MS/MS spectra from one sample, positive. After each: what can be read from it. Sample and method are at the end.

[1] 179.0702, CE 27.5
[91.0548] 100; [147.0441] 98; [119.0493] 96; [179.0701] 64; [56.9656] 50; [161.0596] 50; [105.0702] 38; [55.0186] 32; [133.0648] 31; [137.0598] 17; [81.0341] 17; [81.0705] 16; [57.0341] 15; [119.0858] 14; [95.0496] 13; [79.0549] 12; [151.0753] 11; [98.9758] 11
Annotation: Ion C10H11O3+, likely [M+H]+ of C10H10O3; structure open. Confidence 0.77.
Peaks: 55.0186: C3H3O+; 57.0341: C3H5O+; 79.0549: C6H7+; 81.0341: C5H5O+ (C5H6O2 lost); 81.0705: C6H9+ (C4H2O3 lost); 91.0548: C7H7+ (C3H4O3 lost); 95.0496: C6H7O+ (C4H4O2 lost); 105.0702: C8H9+ (C2H2O3 lost); 119.0493: C8H7O+ (C2H4O2 lost); 133.0648: C9H9O+ (CH2O2 lost); 137.0598: C8H9O2+ (C2H2O lost); 147.0441: C9H7O2+ (CH4O lost); 151.0753: C9H11O2+ (CO lost); 161.0596: C10H9O2+ (H2O lost); 179.0701: C10H11O3+ precursor

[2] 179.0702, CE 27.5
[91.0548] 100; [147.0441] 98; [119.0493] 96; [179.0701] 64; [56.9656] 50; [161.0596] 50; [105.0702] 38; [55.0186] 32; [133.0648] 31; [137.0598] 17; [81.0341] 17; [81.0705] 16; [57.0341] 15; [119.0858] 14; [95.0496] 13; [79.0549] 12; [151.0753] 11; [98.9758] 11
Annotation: Ion C10H11O3+, likely [M+H]+ of C10H10O3; structure open. Confidence 0.77.
Peaks: 55.0186: C3H3O+; 57.0341: C3H5O+; 79.0549: C6H7+; 81.0341: C5H5O+ (C5H6O2 lost); 81.0705: C6H9+ (C4H2O3 lost); 91.0548: C7H7+ (C3H4O3 lost); 95.0496: C6H7O+ (C4H4O2 lost); 105.0702: C8H9+ (C2H2O3 lost); 119.0493: C8H7O+ (C2H4O2 lost); 133.0648: C9H9O+ (CH2O2 lost); 137.0598: C8H9O2+ (C2H2O lost); 147.0441: C9H7O2+ (CH4O lost); 151.0753: C9H11O2+ (CO lost); 161.0596: C10H9O2+ (H2O lost); 179.0701: C10H11O3+ precursor

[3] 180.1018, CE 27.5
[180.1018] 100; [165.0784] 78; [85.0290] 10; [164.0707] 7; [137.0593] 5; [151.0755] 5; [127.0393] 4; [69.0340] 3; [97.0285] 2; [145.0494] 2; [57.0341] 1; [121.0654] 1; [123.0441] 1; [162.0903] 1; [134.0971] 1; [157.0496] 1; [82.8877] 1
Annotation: Composition C10H14NO2+; not identified further. Confidence 1.00.
Peaks: 85.0290: C4H5O2+ (C6H9N lost); 137.0593: C8H9O2+ (C2H5N lost); 151.0755: C9H11O2+ (CH3N lost); 164.0707: C9H10NO2+ (CH4 lost); 165.0784: C9H11NO2+•; 180.1018: C10H14NO2+ precursor

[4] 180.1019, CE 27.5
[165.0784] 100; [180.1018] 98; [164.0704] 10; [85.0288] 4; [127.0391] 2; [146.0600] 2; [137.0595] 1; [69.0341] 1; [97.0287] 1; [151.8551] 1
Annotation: Composition C10H14NO2+; not identified further. Confidence 1.00.
Peaks: 164.0704: C9H10NO2+ (CH4 lost); 165.0784: C9H11NO2+•; 180.1018: C10H14NO2+ precursor

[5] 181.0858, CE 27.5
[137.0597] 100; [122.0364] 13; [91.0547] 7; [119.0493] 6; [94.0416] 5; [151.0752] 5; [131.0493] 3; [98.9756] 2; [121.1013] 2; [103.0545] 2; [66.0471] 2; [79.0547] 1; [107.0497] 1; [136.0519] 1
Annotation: Composition C10H13O3+; not identified further. Likely class: Phenols. Confidence 1.00.
Peaks: 91.0547: C7H7+ (C3H6O3 lost); 119.0493: C8H7O+ (C2H6O2 lost); 122.0364: C7H6O2+•; 137.0597: C8H9O2+ (C2H4O lost); 151.0752: C9H11O2+ (CH2O lost)
Structure candidates, most likely first: COc1cc(CCC=O)ccc1O as [M+H]+ (0.05); 1-(4-hydroxy-3-methoxyphenyl)propane-1,3-diol, COc1cc(C(O)CCO)ccc1O as [M+H-H2O]+ (0.05); none of these (0.90)

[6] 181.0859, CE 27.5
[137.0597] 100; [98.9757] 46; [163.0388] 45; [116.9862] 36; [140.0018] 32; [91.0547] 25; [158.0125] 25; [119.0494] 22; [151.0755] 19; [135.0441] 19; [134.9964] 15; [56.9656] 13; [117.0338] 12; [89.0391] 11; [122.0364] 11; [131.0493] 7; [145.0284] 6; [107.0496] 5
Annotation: Composition C10H13O3+; not identified further. Confidence 1.00.
Peaks: 89.0391: C7H5+ (C3H8O3 lost); 91.0547: C7H7+ (C3H6O3 lost); 107.0496: C7H7O+ (C3H6O2 lost); 117.0338: C8H5O+ (C2H8O2 lost); 119.0494: C8H7O+ (C2H6O2 lost); 122.0364: C7H6O2+•; 131.0493: C9H7O+ (CH6O2 lost); 135.0441: C8H7O2+ (C2H6O lost); 137.0597: C8H9O2+ (C2H4O lost); 151.0755: C9H11O2+ (CH2O lost)
Structure candidates for C10H12O3 [M+H]+, most likely first: COc1cc(CCC=O)ccc1O (0.44); none of these (0.56)

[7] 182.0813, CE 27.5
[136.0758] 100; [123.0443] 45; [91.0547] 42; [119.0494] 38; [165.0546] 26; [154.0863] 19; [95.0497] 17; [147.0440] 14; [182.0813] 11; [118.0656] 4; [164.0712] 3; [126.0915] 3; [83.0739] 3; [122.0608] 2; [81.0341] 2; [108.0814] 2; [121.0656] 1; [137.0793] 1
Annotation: Neutral formula C9H11NO3 ([M+H]+); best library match Tyrosine, SMILES NC(Cc1ccc(O)cc1)C(=O)O.
Peaks: 91.0547: C7H7+ (C2H5NO3 lost); 95.0497: C6H7O+ (C3H5NO2 lost); 118.0656: C8H8N+ (CH2O2 + H2O lost); 119.0494: C8H7O+ (CH5NO2 lost); 121.0656: C8H9O+ (CH3NO2 lost); 123.0443: C7H7O2+ (C2H5NO lost); 136.0758: C8H10NO+ (CH2O2 lost); 147.0440: C9H7O2+ (H2O + NH3 lost); 165.0546: C9H9O3+ (NH3 lost); 182.0813: C9H12NO3+ precursor

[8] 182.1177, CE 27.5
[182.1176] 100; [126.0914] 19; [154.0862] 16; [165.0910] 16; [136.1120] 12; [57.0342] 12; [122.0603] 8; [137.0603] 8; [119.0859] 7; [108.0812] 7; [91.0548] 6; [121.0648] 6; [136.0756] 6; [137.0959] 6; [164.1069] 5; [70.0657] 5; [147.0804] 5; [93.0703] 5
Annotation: Composition C10H16NO2+; not identified further. Confidence 0.99.
Peaks: 57.0342: C3H5O+; 70.0657: C4H8N+; 91.0548: C7H7+ (C3H9NO2 lost); 93.0703: C7H9+ (C3H7NO2 lost); 108.0812: C7H10N+ (C3H6O2 lost); 119.0859: C9H11+ (CH5NO2 lost); 121.0648: C8H9O+ (C2H7NO lost); 122.0603: C7H8NO+ (C3H8O lost); 126.0914: C7H12NO+ (C3H4O lost); 136.0756: C8H10NO+ (C2H6O lost); 136.1120: C9H14N+ (CH2O2 lost); 137.0603: C8H9O2+ (C2H7N lost); 137.0959: C9H13O+ (CH3NO lost); 147.0804: C10H11O+ (H2O + NH3 lost); 154.0862: C8H12NO2+ (C2H4 lost); 164.1069: C10H14NO+ (H2O lost); 165.0910: C10H13O2+ (NH3 lost); 182.1176: C10H16NO2+ precursor

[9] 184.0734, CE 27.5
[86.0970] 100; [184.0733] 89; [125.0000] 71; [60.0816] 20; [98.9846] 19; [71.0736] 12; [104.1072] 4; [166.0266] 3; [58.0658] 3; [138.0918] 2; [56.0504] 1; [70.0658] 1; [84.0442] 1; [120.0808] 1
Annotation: C5H15NO4P, seen as [M]+. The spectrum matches Phosphocholine, C[N+](C)(C)CCOP(=O)(O)O (MSI level 2).
Peaks: 56.0504: C3H6N+; 58.0658: C3H8N+ dimethyliminium; 60.0816: C3H10N+ protonated trimethylamine; 86.0970: C5H12N+ (H3PO4 lost); 98.9846: H4O4P+ (C5H11N lost); 104.1072: C5H14NO+ choline; 125.0000: C2H6O4P+ (C3H9N lost); 184.0733: C5H15NO4P+ precursor

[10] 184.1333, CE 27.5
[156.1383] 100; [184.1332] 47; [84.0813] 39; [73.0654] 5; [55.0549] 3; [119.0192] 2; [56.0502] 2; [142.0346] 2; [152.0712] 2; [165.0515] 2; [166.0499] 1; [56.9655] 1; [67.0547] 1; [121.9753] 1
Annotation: Composition C10H18NO2+; not identified further. Confidence 1.00.
Peaks: 73.0654: C4H9O+; 84.0813: C5H10N+; 156.1383: C9H18NO+ (CO lost); 184.1332: C10H18NO2+ precursor

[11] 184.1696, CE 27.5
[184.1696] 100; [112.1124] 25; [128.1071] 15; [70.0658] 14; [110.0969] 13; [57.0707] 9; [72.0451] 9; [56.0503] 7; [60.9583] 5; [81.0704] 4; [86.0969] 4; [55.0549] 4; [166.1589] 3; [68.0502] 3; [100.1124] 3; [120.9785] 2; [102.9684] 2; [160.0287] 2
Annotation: Ion C11H22NO+, likely [M+H]+ of C11H21NO; structure open. Confidence 0.95.
Peaks: 55.0549: C4H7+; 56.0503: C3H6N+; 57.0707: C4H9+; 68.0502: C4H6N+; 70.0658: C4H8N+; 72.0451: C3H6NO+; 81.0704: C6H9+; 86.0969: C5H12N+ (C6H10O lost); 100.1124: C6H14N+ (C5H8O lost); 110.0969: C7H12N+ (C4H10O lost); 112.1124: C7H14N+ (C4H8O lost); 128.1071: C7H14NO+ (C4H8 lost); 166.1589: C11H20N+ (H2O lost); 184.1696: C11H22NO+ precursor
Structure candidates for C11H21NO [M+H]+, most likely first: 3-(dibutylamino)prop-2-enal, CCCCN(C=CC=O)CCCC (0.15); none of these (0.85)

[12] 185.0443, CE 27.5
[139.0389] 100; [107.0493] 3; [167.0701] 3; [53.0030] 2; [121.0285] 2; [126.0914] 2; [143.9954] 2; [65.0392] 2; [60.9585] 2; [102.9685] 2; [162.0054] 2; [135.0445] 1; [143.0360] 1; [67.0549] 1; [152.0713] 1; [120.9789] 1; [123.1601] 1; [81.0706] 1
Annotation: Ion C8H9O5+, likely [M+H]+ of C8H8O5; structure open. Confidence 0.96.
Peaks: 139.0389: C7H7O3+ (CH2O2 lost)

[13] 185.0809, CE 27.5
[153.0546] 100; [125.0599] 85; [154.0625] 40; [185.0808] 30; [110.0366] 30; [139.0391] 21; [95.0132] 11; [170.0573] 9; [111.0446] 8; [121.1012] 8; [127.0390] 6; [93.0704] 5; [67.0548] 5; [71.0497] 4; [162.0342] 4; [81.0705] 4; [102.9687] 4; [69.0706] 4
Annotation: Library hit: 3,4,5-Trimethoxyphenol; C9H12O4; [M+H]+; COc1cc(O)cc(OC)c1OC.
Peaks: 67.0548: C5H7+; 95.0132: C5H3O2+ (C4H10O2 lost); 110.0366: C6H6O2+•; 111.0446: C6H7O2+ (C3H6O2 lost); 125.0599: C7H9O2+ (C2H4O2 lost); 127.0390: C6H7O3+ (C3H6O lost); 139.0391: C7H7O3+ (C2H6O lost); 153.0546: C8H9O3+ (CH4O lost); 154.0625: C8H10O3+•; 185.0808: C9H13O4+ precursor

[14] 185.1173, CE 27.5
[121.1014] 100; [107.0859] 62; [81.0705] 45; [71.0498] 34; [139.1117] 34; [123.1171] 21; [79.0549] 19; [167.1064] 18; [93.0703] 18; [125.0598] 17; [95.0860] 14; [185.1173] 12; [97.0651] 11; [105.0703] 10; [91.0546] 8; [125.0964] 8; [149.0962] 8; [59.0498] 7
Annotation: Ion C10H17O3+, likely [M+H]+ of C10H16O3; structure open. Confidence 0.92.
Peaks: 59.0498: C3H7O+; 71.0498: C4H7O+; 79.0549: C6H7+; 81.0705: C6H9+; 91.0546: C7H7+ (C3H10O3 lost); 93.0703: C7H9+ (C3H8O3 lost); 95.0860: C7H11+ (C3H6O3 lost); 97.0651: C6H9O+ (C4H8O2 lost); 105.0703: C8H9+ (C2H8O3 lost); 107.0859: C8H11+ (C2H6O3 lost); 121.1014: C9H13+ (CH2O2 + H2O lost); 123.1171: C9H15+ (CH2O3 lost); 125.0598: C7H9O2+ (C3H8O lost); 125.0964: C8H13O+ (C2H4O2 lost); 139.1117: C9H15O+ (CH2O2 lost); 149.0962: C10H13O+ (2 H2O lost); 167.1064: C10H15O2+ (H2O lost); 185.1173: C10H17O3+ precursor

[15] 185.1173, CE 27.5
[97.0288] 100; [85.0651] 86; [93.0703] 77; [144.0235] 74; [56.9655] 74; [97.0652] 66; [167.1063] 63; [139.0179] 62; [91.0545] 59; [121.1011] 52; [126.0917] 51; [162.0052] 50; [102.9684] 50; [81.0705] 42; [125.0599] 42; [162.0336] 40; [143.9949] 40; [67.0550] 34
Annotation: Composition C10H17O3+; not identified further. Confidence 0.99.
Peaks: 67.0550: C5H7+; 81.0705: C6H9+; 85.0651: C5H9O+; 91.0545: C7H7+ (C3H10O3 lost); 93.0703: C7H9+ (C3H8O3 lost); 97.0288: C5H5O2+ (C5H12O lost); 97.0652: C6H9O+ (C4H8O2 lost); 121.1011: C9H13+ (CH2O2 + H2O lost); 125.0599: C7H9O2+ (C3H8O lost); 167.1063: C10H15O2+ (H2O lost)

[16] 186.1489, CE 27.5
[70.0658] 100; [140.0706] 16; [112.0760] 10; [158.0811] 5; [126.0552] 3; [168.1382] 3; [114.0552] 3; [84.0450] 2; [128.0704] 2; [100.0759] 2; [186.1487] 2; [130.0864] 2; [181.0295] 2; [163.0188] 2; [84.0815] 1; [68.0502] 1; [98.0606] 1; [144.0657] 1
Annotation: Ion C10H20NO2+, likely [M+H]+ of C10H19NO2; structure open. Confidence 0.92.
Peaks: 70.0658: C4H8N+; 112.0760: C6H10NO+ (C4H10O lost); 186.1487: C10H20NO2+ precursor

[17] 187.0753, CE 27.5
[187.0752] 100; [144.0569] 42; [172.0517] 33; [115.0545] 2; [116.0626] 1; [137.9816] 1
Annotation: Composition C12H11O2+; not identified further. Confidence 1.00.
Peaks: 115.0545: C9H7+ (C3H4O2 lost); 144.0569: C10H8O+•; 172.0517: C11H8O2+•; 187.0752: C12H11O2+ precursor

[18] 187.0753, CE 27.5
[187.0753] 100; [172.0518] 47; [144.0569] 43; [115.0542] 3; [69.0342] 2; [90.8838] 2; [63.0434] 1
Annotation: Composition C12H11O2+; not identified further. Confidence 1.00.
Peaks: 69.0342: C4H5O+; 115.0542: C9H7+ (C3H4O2 lost); 144.0569: C10H8O+•; 172.0518: C11H8O2+•; 187.0753: C12H11O2+ precursor

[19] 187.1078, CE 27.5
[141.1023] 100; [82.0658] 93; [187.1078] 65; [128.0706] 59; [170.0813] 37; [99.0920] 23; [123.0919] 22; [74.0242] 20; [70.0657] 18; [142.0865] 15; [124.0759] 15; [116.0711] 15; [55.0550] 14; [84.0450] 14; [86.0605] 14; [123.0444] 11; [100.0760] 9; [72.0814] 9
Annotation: Composition C8H15N2O3+; not identified further. Likely class: Carboxylic acids and derivatives. Confidence 0.99.
Peaks: 55.0550: C4H7+; 70.0657: C4H8N+; 72.0814: C4H10N+; 74.0242: C2H4NO2+; 82.0658: C5H8N+; 84.0450: C4H6NO+; 86.0605: C4H8NO+; 99.0920: C5H11N2+ (C3H4O3 lost); 100.0760: C5H10NO+ (C3H5NO2 lost); 116.0711: C5H10NO2+ (C3H5NO lost); 123.0444: C7H7O2+ (CH8N2O lost); 123.0919: C7H11N2+ (CH2O2 + H2O lost); 124.0759: C7H10NO+ (CH5NO2 lost); 128.0706: C6H10NO2+ (C2H5NO lost); 141.1023: C7H13N2O+ (CH2O2 lost); 142.0865: C7H12NO2+ (CH3NO lost); 170.0813: C8H12NO3+ (NH3 lost); 187.1078: C8H15N2O3+ precursor

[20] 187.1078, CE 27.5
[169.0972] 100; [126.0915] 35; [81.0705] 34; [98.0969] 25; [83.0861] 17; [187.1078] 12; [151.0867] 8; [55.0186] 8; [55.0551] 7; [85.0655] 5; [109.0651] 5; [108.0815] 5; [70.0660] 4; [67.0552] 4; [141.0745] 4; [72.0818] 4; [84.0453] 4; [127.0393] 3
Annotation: Ion C8H15N2O3+, likely [M+H]+ of C8H14N2O3; structure open. Confidence 0.89.
Peaks: 55.0186: C3H3O+; 55.0551: C4H7+; 70.0660: C4H8N+; 81.0705: C6H9+; 83.0861: C6H11+; 85.0655: C5H9O+; 98.0969: C6H12N+ (C2H3NO3 lost); 108.0815: C7H10N+ (CH5NO3 lost); 109.0651: C7H9O+ (CH6N2O2 lost); 126.0915: C7H12NO+ (CH3NO2 lost); 151.0867: C8H11N2O+ (2 H2O lost); 169.0972: C8H13N2O2+ (H2O lost); 187.1078: C8H15N2O3+ precursor
Structure candidates for C8H14N2O3 [M+H]+, most likely first: 4-(5-methyl-2-oxoimidazolidin-4-yl)butanoic acid, CC1NC(=O)NC1CCCC(=O)O (0.28); none of these (0.72)

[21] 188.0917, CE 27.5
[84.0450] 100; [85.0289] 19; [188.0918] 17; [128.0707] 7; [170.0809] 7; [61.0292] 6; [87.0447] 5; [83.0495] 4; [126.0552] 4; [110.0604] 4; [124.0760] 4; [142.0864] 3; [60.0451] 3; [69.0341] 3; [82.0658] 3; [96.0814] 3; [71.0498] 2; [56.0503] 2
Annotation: Composition C8H14NO4+; not identified further. Likely class: Organooxygen compounds. Confidence 1.00.
Peaks: 61.0292: C2H5O2+; 83.0495: C5H7O+; 84.0450: C4H6NO+; 85.0289: C4H5O2+; 87.0447: C4H7O2+; 128.0707: C6H10NO2+ (C2H4O2 lost); 170.0809: C8H12NO3+ (H2O lost); 188.0918: C8H14NO4+ precursor

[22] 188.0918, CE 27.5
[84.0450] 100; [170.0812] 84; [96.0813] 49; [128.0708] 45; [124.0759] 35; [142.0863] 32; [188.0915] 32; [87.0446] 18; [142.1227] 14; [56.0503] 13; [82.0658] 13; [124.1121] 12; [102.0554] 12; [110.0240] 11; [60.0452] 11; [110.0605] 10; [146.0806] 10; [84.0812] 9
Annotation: Ion C8H14NO4+, likely [M+H]+ of C8H13NO4; structure open. Confidence 0.80.
Peaks: 56.0503: C3H6N+; 60.0452: C2H6NO+; 82.0658: C5H8N+; 84.0450: C4H6NO+; 84.0812: C5H10N+; 87.0446: C4H7O2+; 96.0813: C6H10N+ (C2H4O4 lost); 102.0554: C4H8NO2+ (C4H6O2 lost); 110.0240: C5H4NO2+ (C3H10O2 lost); 110.0605: C6H8NO+ (C2H6O3 lost); 124.0759: C7H10NO+ (CH2O2 + H2O lost); 128.0708: C6H10NO2+ (C2H4O2 lost); 142.0863: C7H12NO2+ (CH2O2 lost); 146.0806: C6H12NO3+ (C2H2O lost); 170.0812: C8H12NO3+ (H2O lost); 188.0915: C8H14NO4+ precursor

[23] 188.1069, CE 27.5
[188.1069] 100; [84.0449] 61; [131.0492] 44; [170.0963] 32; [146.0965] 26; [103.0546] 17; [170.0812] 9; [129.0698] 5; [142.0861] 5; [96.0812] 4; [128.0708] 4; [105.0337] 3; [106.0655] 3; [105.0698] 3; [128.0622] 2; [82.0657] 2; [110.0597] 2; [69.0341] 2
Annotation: Composition C12H14NO+; not identified further. Confidence 0.97.
Peaks: 84.0449: C4H6NO+; 96.0812: C6H10N+ (C6H4O lost); 103.0546: C8H7+ (C4H7NO lost); 105.0337: C7H5O+ (C5H9N lost); 105.0698: C8H9+ (C4H5NO lost); 106.0655: C7H8N+ (C5H6O lost); 129.0698: C10H9+ (C2H5NO lost); 131.0492: C9H7O+ (C3H7N lost); 146.0965: C10H12N+ (C2H2O lost); 170.0963: C12H12N+ (H2O lost); 188.1069: C12H14NO+ precursor
Structure candidates for C12H13NO [M+H]+, most likely first: 6-methyl-2-phenyl-2,3-dihydro-1H-pyridin-4-one, CC1=CC(=O)CC(c2ccccc2)N1 (0.29); 3-imino-5-phenylcyclohexan-1-one, N=C1CC(=O)CC(c2ccccc2)C1 (0.15); none of these (0.56)

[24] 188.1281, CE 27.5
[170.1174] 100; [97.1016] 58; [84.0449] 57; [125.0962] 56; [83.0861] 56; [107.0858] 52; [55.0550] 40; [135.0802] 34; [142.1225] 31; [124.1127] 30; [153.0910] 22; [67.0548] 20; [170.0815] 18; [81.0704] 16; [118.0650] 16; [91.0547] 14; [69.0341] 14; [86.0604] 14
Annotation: Ion C9H18NO3+, likely [M+H]+ of C9H17NO3; structure open. Confidence 0.87.
Peaks: 55.0550: C4H7+; 67.0548: C5H7+; 69.0341: C4H5O+; 81.0704: C6H9+; 83.0861: C6H11+; 84.0449: C4H6NO+; 86.0604: C4H8NO+; 91.0547: C7H7+ (C2H11NO3 lost); 97.1016: C7H13+ (C2H5NO3 lost); 107.0858: C8H11+ (CH7NO3 lost); 118.0650: C8H8N+ (CH10O3 lost); 124.1127: C8H14N+ (CH2O2 + H2O lost); 125.0962: C8H13O+ (CH5NO2 lost); 135.0802: C9H11O+ (2 H2O + NH3 lost); 142.1225: C8H16NO+ (CH2O2 lost); 153.0910: C9H13O2+ (H2O + NH3 lost); 170.1174: C9H16NO2+ (H2O lost)

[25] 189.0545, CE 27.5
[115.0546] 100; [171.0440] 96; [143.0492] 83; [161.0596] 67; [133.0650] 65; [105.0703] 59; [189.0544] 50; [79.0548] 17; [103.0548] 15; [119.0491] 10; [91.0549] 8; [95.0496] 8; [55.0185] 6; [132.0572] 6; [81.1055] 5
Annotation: Composition C11H9O3+; not identified further. Confidence 1.00.
Peaks: 55.0185: C3H3O+; 91.0549: C7H7+ (C4H2O3 lost); 103.0548: C8H7+ (C3H2O3 lost); 105.0703: C8H9+ (C3O3 lost); 115.0546: C9H7+ (C2H2O3 lost); 119.0491: C8H7O+ (C3H2O2 lost); 133.0650: C9H9O+ (C2O2 lost); 143.0492: C10H7O+ (CH2O2 lost); 161.0596: C10H9O2+ (CO lost); 171.0440: C11H7O2+ (H2O lost); 189.0544: C11H9O3+ precursor

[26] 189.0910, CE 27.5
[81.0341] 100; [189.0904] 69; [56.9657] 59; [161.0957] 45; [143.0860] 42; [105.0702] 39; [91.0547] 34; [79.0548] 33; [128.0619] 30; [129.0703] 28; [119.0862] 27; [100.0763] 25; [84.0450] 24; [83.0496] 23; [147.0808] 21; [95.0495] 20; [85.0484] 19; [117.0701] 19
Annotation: Composition C12H13O2+; not identified further. Confidence 1.00.
Peaks: 79.0548: C6H7+; 81.0341: C5H5O+; 83.0496: C5H7O+; 91.0547: C7H7+ (C5H6O2 lost); 95.0495: C6H7O+ (C6H6O lost); 105.0702: C8H9+ (C4H4O2 lost); 117.0701: C9H9+ (C3H4O2 lost); 119.0862: C9H11+ (C3H2O2 lost); 128.0619: C10H8+•; 129.0703: C10H9+ (C2H4O2 lost); 143.0860: C11H11+ (CH2O2 lost); 147.0808: C10H11O+ (C2H2O lost); 161.0957: C11H13O+ (CO lost); 189.0904: C12H13O2+ precursor

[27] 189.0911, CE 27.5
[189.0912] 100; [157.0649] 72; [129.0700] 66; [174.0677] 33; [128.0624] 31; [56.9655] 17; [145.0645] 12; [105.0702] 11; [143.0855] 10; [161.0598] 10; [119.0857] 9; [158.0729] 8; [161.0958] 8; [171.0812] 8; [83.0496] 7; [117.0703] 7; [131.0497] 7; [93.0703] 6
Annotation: Composition C12H13O2+; not identified further. Confidence 1.00.
Peaks: 83.0496: C5H7O+; 93.0703: C7H9+ (C5H4O2 lost); 105.0702: C8H9+ (C4H4O2 lost); 117.0703: C9H9+ (C3H4O2 lost); 119.0857: C9H11+ (C3H2O2 lost); 128.0624: C10H8+•; 129.0700: C10H9+ (C2H4O2 lost); 131.0497: C9H7O+ (C3H6O lost); 143.0855: C11H11+ (CH2O2 lost); 145.0645: C10H9O+ (C2H4O lost); 157.0649: C11H9O+ (CH4O lost); 158.0729: C11H10O+•; 161.0598: C10H9O2+ (C2H4 lost); 161.0958: C11H13O+ (CO lost); 171.0812: C12H11O+ (H2O lost); 174.0677: C11H10O2+•; 189.0912: C12H13O2+ precursor

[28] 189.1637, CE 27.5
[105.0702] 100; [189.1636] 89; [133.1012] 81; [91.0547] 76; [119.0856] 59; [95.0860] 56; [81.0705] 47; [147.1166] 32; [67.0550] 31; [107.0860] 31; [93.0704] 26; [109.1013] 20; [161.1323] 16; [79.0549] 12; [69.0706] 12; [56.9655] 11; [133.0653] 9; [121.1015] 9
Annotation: Composition C14H21+; not identified further. Confidence 1.00.
Peaks: 67.0550: C5H7+; 69.0706: C5H9+; 79.0549: C6H7+; 81.0705: C6H9+; 91.0547: C7H7+ (C7H14 lost); 93.0704: C7H9+ (C7H12 lost); 95.0860: C7H11+ (C7H10 lost); 105.0702: C8H9+ (C6H12 lost); 107.0860: C8H11+ (C6H10 lost); 109.1013: C8H13+ (C6H8 lost); 119.0856: C9H11+ (C5H10 lost); 121.1015: C9H13+ (C5H8 lost); 133.1012: C10H13+ (C4H8 lost); 147.1166: C11H15+ (C3H6 lost); 161.1323: C12H17+ (C2H4 lost); 189.1636: C14H21+ precursor

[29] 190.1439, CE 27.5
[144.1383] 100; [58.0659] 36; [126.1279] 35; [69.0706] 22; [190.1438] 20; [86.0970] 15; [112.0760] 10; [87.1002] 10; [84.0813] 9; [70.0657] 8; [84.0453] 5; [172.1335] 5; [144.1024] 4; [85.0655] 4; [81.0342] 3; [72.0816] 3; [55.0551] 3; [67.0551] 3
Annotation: Ion C9H20NO3+, likely [M+H]+ of C9H19NO3; structure open. Confidence 0.95.
Peaks: 58.0659: C3H8N+; 69.0706: C5H9+; 70.0657: C4H8N+; 84.0453: C4H6NO+; 84.0813: C5H10N+; 86.0970: C5H12N+; 112.0760: C6H10NO+ (C3H10O2 lost); 126.1279: C8H16N+ (CH2O2 + H2O lost); 144.1024: C7H14NO2+ (C2H6O lost); 144.1383: C8H18NO+ (CH2O2 lost); 172.1335: C9H18NO2+ (H2O lost); 190.1438: C9H20NO3+ precursor
Structure candidates for C9H19NO3 [M+H]+, most likely first: CCC(C)C(NC(C)CO)C(=O)O (0.10); none of these (0.90)

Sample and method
Species named by the depositors: Ginkgo biloba
Mass spectrometer: Q Exactive
Dataset: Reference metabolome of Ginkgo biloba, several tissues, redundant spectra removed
